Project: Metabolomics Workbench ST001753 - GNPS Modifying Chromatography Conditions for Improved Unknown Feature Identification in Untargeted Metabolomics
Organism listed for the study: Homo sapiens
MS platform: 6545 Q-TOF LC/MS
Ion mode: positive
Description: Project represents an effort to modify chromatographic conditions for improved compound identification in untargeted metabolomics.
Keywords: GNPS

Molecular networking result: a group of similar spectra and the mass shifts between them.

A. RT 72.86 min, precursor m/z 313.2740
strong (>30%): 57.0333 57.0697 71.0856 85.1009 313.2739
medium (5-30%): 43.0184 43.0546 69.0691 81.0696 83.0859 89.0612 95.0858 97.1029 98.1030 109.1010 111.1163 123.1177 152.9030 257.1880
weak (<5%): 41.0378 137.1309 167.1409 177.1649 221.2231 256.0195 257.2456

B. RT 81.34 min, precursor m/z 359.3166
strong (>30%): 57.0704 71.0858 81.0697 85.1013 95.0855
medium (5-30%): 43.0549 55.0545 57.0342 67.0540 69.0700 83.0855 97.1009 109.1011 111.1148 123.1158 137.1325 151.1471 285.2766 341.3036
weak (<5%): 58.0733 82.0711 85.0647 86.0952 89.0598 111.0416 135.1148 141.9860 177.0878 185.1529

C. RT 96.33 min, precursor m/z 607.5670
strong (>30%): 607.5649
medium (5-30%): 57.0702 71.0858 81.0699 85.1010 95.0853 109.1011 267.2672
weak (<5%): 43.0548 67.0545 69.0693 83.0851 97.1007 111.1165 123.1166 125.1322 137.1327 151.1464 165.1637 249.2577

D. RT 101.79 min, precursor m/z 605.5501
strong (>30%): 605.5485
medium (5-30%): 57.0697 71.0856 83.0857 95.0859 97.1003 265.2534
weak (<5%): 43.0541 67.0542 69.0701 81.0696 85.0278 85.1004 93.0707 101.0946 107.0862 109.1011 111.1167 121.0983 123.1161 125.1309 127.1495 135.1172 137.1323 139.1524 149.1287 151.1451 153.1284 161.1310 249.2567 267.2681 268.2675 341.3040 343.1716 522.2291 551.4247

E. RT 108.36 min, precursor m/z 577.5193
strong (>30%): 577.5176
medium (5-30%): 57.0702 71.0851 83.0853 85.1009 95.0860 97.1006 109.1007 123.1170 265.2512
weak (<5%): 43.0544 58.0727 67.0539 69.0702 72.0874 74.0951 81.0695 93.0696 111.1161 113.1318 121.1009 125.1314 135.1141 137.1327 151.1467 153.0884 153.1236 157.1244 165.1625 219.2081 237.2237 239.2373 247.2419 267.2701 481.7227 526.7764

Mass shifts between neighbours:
C vs B: delta m/z 248.2505, +C18H32
B vs A: delta m/z 46.0426, +C2H6O
C vs E: delta m/z 30.0477, +C2H6
C vs D: delta m/z 2.0169, +H2

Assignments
B: C21H42O4, seen as [M+H]+: MG 18:0. Branching and the place of the chain on the backbone are not determined. (monoacylglycerol)
C: Composition C39H75O4+; not identified further. Class: Glycerolipids.
A: Composition C19H37O3+; not identified further. Class: Glycerolipids.
E: Fragments: 95.0860 C7H11+, 71.0851 C5H11+. Composition C37H69O4+; not identified further. Class: Glycerolipids.
D: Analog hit: DG 34:1 | [M+H-H2O]+ | delta +28.0313 | +C2H4. Ion formula C39H73O4+. Reads as C2H4 more (chain two carbons longer, or two methyls). Treat the relationship as a lead only.
